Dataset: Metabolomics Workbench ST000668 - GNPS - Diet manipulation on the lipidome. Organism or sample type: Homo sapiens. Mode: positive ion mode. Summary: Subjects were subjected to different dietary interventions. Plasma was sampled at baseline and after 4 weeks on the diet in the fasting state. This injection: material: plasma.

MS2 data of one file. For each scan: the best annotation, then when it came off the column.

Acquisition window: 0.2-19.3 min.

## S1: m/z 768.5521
abundant [>50%]: m/z 627.533 [C41H71O4+]
less abundant [15-50%]: m/z 184.073 [C5H15NO4P+]
low abundance [<15%]: m/z 341.304 [C21H41O3+],756.586
## S2: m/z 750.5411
abundant [>50%]: m/z 750.540 [C43H77NO7P+ precursor]
less abundant [15-50%]: m/z 361.274 [C23H37O3+],390.277,609.523 [C41H69O3+]
low abundance [<15%]: m/z 203.179,269.226,292.299,364.261,387.289 [C25H39O3+],464.312,484.281 [C25H43NO6P+],732.529 [C43H75NO6P+ (H2O lost)],748.138
## S3: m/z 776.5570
abundant [>50%]: m/z 776.560 [C45H79NO7P+ precursor]
less abundant [15-50%]: m/z 385.274
low abundance [<15%]: m/z 184.073 [C5H15NO4P+],185.076,223.051,271.205,279.114,294.314,307.299,335.176,392.292,508.281 [C27H43NO6P+],605.314,635.538 [C43H71O3+],758.546
## S4: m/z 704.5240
abundant [>50%]: m/z 184.073 [C5H15NO4P+],704.524 [C38H75NO8P+ precursor]
less abundant [15-50%]: m/z 149.024 [C8H5O3+],279.092,366.369,383.330 [C27H43O+],447.344,449.354
low abundance [<15%]: m/z 165.092 [C10H13O2+],185.076,203.127 [C10H19O4+],219.053,237.082,279.159 [C16H23O4+],289.178 [C18H25O3+],349.349 [C24H45O+],428.379,429.368,445.366,445.376,447.381 [C29H51O3+],449.330
## S5: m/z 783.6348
abundant [>50%]: m/z 184.073 [C5H15NO4P+],763.594
low abundance [<15%]: m/z 185.076,186.078,578.522,600.503,724.495,765.625,781.088
## S6: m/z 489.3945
abundant [>50%]: m/z 139.076 [C8H11O2+],445.365 [C29H49O3+ (C2H4O lost)],489.396 [C31H53O4+ precursor]
less abundant [15-50%]: m/z 131.090,137.100,177.091 [C11H13O2+],347.265,429.372 [C29H49O2+ (C2H4O2 lost)]
low abundance [<15%]: m/z 83.086,121.107,135.081 [C9H11O+],149.099,203.107 [C13H15O2+]
## S7: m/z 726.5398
abundant [>50%]: m/z 726.541 [C41H77NO7P+ precursor]
less abundant [15-50%]: m/z 337.273 [C21H37O3+],585.523 [C39H69O3+]
low abundance [<15%]: m/z 361.272,362.275,363.281,390.275,460.282 [C23H43NO6P+],708.529
## S8: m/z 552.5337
abundant [>50%]: m/z 264.268 [C18H34N+],534.522 [C35H68NO2+ (H2O lost)]
less abundant [15-50%]: m/z 552.534 [C35H70NO3+ precursor]
low abundance [<15%]: m/z 252.268 [C17H34N+],282.279 [C18H36NO+],504.512,516.513 [C35H66NO+ (2 H2O lost)]
## S9: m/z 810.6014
abundant [>50%]: m/z 810.595 [C46H85NO8P+ precursor]
less abundant [15-50%]: m/z 184.073 [C5H15NO4P+]
low abundance [<15%]: m/z 124.999 [C2H6O4P+],184.960,185.069,524.369,808.003
## S10: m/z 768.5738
abundant [>50%]: m/z 579.534 [C37H71O4+]
less abundant [15-50%]: m/z 766.572
low abundance [<15%]: m/z 184.073,751.547 [C40H80O10P+ (NH3 lost)],758.566,759.572,760.574,764.534,768.574
## S11: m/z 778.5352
abundant [>50%]: m/z 184.073 [C5H15NO4P+],727.573,774.564,778.536 [C44H77NO8P+ precursor]
less abundant [15-50%]: m/z 721.582,749.554
low abundance [<15%]: m/z 566.490,690.480 [C40H69NO6P+ (C4H8O2 lost)]
## S12: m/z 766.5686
abundant [>50%]: m/z 766.572 [C44H81NO7P+ precursor]
less abundant [15-50%]: m/z 184.073 [C5H15NO4P+],579.533 [C37H71O4+],623.501,758.567,764.535
low abundance [<15%]: m/z 580.536,581.539,624.504,625.509,717.586,720.593,732.545

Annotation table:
S1 (768.5521): The ion is C43H79NO8P+. Class: Glycerophospholipids. RT 7.0 min.
S2 (750.5411): Ion C43H77NO7P+, likely [M+H]+ of C43H76NO7P; structure open. Class: Glycerophospholipids. RT 6.8 min.
S3 (776.5570): The ion is C45H79NO7P+. Class: Glycerophospholipids. RT 7.3 min.
S4 (704.5240): phosphatidylcholine; PC 30:1; C38H74NO8P; [M+H]+. RT 5.6 min.
S5 (783.6348): Fragments are those of a sphingomyelin. Mass fits SM 40:3;O2, C45H87N2O6P, as [M+H]+. RT 6.9 min.
S6 (489.3945): The ion is C31H53O4+. RT 5.9 min.
S7 (726.5398): Lipid PE O-36:4 (C41H76NO7P, [M+H]+); chains and positions are not fixed. RT 6.9 min.
S8 (552.5337): Cer 18:1;O2/17:0, C35H69NO3, [M+H]+; ceramide by its class-specific fragments. RT 7.3 min.
S9 (810.6014): Level 3: PC 38:4 | C46H84NO8P | [M+H]+. RT 7.1 min.
S10 (768.5738): [M+NH4]+ of PG 34:0, C40H79O10P (rule-based lipid annotation). RT 6.3 min.
S11 (778.5352): Fragments are those of a phosphatidylcholine. Mass fits PC 36:6, C44H76NO8P, as [M+H]+. RT 5.6 min.
S12 (766.5686): [M+H]+ of PC O-36:5, C44H80NO7P (rule-based lipid annotation). RT 6.3 min.
